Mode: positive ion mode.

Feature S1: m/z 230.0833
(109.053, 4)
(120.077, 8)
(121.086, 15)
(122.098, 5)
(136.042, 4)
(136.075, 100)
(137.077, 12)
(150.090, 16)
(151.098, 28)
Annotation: C10H16NO3S+; most likely C10H15NO3S as [M+H]+. No structure assigned. Class: Pyridines and derivatives. Retention 87 s.
Peak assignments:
- 151.098 = C9H13NO+•
- 150.090 = C9H12NO+
- 136.075 = C8H10NO+
- 136.042 = C4H10NO2S+

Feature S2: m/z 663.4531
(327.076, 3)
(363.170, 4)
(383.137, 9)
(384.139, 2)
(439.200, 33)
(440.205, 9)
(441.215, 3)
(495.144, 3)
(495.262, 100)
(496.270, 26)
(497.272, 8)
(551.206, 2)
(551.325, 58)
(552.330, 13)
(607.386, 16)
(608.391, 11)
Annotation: Composition C42H64O4P+; not identified further. Class: Organic phosphoric acids and derivatives. Retention 640 s.
Peak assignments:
- 607.386 = C38H56O4P+
- 551.325 = C34H48O4P+
- 496.270 = C30H41O4P+•
- 495.262 = C30H40O4P+
- 439.200 = C26H32O4P+
- 383.137 = C22H24O4P+

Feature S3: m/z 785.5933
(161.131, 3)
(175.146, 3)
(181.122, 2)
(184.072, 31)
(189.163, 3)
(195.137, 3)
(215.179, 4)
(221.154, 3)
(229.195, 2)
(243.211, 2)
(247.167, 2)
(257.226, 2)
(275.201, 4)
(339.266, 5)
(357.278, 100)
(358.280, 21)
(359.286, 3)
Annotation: Neutral formula C24H40O4 ([2M+H]+); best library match ChenoDeoxyCholic acid, SMILES CC(CCC(=O)O)C1CCC2C3C(O)CC4CC(O)CCC4(C)C3CCC12C. The spectrum does not separate it from Hyodeoxycholic acid (CC(CCC(=O)O)C1CCC2C3CC(O)C4CC(O)CCC4(C)C3CCC12C). (Steroids and steroid derivatives). Retention 353 s.
Peak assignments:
- 357.278 = C24H37O2+
- 339.266 = C24H35O+
- 275.201 = C18H27O2+
- 247.167 = C16H23O2+
- 215.179 = C16H23+
- 195.137 = C12H19O2+
- 189.163 = C14H21+
- 181.122 = C11H17O2+
- 175.146 = C13H19+
- 161.131 = C12H17+

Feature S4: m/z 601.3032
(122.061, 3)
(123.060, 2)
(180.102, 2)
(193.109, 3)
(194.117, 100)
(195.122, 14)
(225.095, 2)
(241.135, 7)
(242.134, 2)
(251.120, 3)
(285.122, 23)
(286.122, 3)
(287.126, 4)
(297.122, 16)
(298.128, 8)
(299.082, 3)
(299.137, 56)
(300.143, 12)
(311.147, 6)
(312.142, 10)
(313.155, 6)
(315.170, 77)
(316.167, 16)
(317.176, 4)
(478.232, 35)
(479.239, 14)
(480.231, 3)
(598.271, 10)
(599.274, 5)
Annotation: C34H41N4O6+; most likely C34H40N4O6 as [M+H]+. No structure assigned. Class: Tetrapyrroles and derivatives. Retention 345 s.
Peak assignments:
- 316.167 = C22H22NO+
- 315.170 = C18H23N2O3+
- 313.155 = C18H21N2O3+
- 312.142 = C15H22NO6+
- 311.147 = C16H23O6+
- 300.143 = C14H22NO6+
- 299.137 = C17H19N2O3+
- 298.128 = C14H20NO6+
- 297.122 = C17H17N2O3+
- 285.122 = C16H17N2O3+
- 194.117 = C11H16NO2+

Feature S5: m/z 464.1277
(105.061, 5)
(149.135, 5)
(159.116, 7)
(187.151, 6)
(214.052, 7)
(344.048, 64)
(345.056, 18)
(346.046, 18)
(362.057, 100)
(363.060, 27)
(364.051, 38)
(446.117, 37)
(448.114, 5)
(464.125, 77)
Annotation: C23H24ClFNO6+; most likely C23H23ClFNO6 as [M+H]+. No structure assigned. Class: Quinolines and derivatives. Retention 330 s.
Chance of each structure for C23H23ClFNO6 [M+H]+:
- 0.18 COc1cc2c(cc1Cc1cccc(Cl)c1F)c(=O)c(C(=O)O)cn2C(CO)C(C)CO (in silico)
- 0.03 COc1cc(Cc2cccc(Cl)c2F)c2c(c1)N(C(CO)C(C)C)C(=O)C(C(=O)O)C2=O
- 0.79 other
Peak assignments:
- 464.125 = precursor
- 364.051 = C21H12ClFNO2+
- 345.056 = C18H13ClFNO3+•
- 344.048 = C18H12ClFNO3+

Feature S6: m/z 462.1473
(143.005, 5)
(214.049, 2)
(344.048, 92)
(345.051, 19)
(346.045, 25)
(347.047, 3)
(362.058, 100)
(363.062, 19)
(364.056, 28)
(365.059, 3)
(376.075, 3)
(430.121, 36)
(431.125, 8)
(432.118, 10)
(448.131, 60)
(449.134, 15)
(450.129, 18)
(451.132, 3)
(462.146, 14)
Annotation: C24H26ClFNO5+; most likely C24H25ClFNO5 as [M+H]+. No structure assigned. Class: Quinolines and derivatives. Retention 341 s.
Chance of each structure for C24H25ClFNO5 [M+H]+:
- 0.18 COC(=O)c1cn(C(CO)C(C)C)c2cc(OC)c(Cc3cccc(Cl)c3F)cc2c1=O
- 0.82 other
Peak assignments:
- 462.146 = precursor
- 448.131 = C23H24ClFNO5+
- 430.121 = C23H22ClFNO4+
- 362.058 = C18H14ClFNO4+
- 346.045 = C17H13ClNO5+
- 344.048 = C18H12ClFNO3+
- 143.005 = C7H5ClF+

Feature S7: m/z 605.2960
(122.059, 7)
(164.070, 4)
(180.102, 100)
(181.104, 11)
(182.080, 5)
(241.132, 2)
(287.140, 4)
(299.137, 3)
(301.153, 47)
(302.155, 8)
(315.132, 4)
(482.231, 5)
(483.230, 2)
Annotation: C33H41N4O7+; most likely C33H40N4O7 as [M+H]+. No structure assigned. Class: Tetrapyrroles and derivatives. Retention 262 s.
Peak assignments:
- 482.231 = C31H32NO4+
- 301.153 = C17H21N2O3+
- 182.080 = C9H12NO3+
- 180.102 = C10H14NO2+
- 122.059 = C7H8NO+

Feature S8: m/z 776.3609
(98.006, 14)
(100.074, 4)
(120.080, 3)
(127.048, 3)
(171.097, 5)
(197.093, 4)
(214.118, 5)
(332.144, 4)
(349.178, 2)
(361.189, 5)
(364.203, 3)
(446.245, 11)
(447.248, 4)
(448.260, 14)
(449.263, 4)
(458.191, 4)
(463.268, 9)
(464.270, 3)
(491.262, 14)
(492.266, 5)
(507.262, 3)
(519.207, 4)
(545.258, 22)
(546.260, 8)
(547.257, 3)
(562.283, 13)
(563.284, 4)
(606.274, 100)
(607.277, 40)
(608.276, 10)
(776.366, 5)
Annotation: Cobicistat, CC(C)c1nc(CN(C)C(=O)NC(CCN2CCOCC2)C(=O)NC(CCC(Cc2ccccc2)NC(=O)OCc2cncs2)Cc2ccccc2)cs1; C40H53N7O5S2, [M+H]+. No standard was run. Class: Carboxylic acids and derivatives. Retention 319 s.
Chance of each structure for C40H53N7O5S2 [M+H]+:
- 0.93 Cobicistat, CC(C)c1nc(CN(C)C(=O)NC(CCN2CCOCC2)C(=O)NC(CCC(Cc2ccccc2)NC(=O)OCc2cncs2)Cc2ccccc2)cs1
- 0.07 other
Peak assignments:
- 776.366 = precursor
- 214.118 = C9H16N3O3+
- 100.074 = C5H10NO+ methylene-morpholinium
- 98.006 = C4H4NS+ (piece *Cc1cncs1)

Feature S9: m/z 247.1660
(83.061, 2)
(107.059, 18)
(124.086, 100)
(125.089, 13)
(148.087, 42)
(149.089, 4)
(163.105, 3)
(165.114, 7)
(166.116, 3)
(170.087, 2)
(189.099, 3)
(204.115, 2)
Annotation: Best ion formula, uncertain: C12H19N6+. Retention 726 s.
Peak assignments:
- 165.114 = C8H13N4+
- 148.087 = C8H10N3+
- 124.086 = C6H10N3+
- 107.059 = C6H7N2+

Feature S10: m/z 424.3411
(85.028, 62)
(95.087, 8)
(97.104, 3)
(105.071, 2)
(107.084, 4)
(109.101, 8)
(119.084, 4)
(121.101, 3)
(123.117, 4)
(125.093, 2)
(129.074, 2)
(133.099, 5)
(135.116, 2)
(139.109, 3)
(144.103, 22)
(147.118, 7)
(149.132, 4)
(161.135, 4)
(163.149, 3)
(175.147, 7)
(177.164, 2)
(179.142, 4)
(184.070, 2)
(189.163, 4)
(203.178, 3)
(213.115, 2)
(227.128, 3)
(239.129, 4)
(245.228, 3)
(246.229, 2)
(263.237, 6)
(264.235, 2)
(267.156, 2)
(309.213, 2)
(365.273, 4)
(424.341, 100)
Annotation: Lipid CAR 18:2 (C25H46NO4, [M]+); chains and positions are not fixed. Retention 390 s.
Peak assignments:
- 424.341 = precursor
- 203.178 = C15H23+
- 189.163 = C14H21+
- 179.142 = C12H19O+
- 175.147 = C13H19+
- 149.132 = C11H17+
- 123.117 = C9H15+
- 121.101 = C9H13+
- 109.101 = C8H13+
- 107.084 = C8H11+
- 85.028 = C4H5O2+

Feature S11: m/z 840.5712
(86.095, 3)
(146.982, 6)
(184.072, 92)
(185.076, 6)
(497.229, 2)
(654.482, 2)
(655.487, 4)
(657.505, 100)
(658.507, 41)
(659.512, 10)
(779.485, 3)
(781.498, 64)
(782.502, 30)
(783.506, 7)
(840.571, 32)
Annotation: Composition C44H84NNaO10P+; not identified further. Class: Glycerophospholipids. Retention 501 s.
Peak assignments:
- 840.571 = precursor
- 781.498 = C41H75NaO10P+
- 146.982 = C2H5NaO4P+

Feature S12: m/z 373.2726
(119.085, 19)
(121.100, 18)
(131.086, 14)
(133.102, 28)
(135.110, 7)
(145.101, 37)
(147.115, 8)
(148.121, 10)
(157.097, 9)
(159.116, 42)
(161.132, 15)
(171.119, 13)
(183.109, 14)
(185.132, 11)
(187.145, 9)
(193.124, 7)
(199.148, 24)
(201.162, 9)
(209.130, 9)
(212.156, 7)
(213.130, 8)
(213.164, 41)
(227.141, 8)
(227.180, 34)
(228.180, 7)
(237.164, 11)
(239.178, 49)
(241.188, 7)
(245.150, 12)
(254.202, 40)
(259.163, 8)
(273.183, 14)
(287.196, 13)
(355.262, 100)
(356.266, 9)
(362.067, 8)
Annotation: Composition C24H37O3+; not identified further. Retention 313 s.
Peak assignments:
- 355.262 = C24H35O2+
- 273.183 = C18H25O2+
- 254.202 = C19H26+•
- 239.178 = C18H23+
- 227.141 = C16H19O+
- 213.164 = C16H21+
- 201.162 = C15H21+
- 185.132 = C14H17+
- 161.132 = C12H17+
- 159.116 = C12H15+
- 147.115 = C11H15+
- 145.101 = C11H13+
- 121.100 = C9H13+
- 119.085 = C9H11+

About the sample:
Sample origin: Homo sapiens
Instrument: maXis
Material: plasma
Project: S aureus infection biomarkers
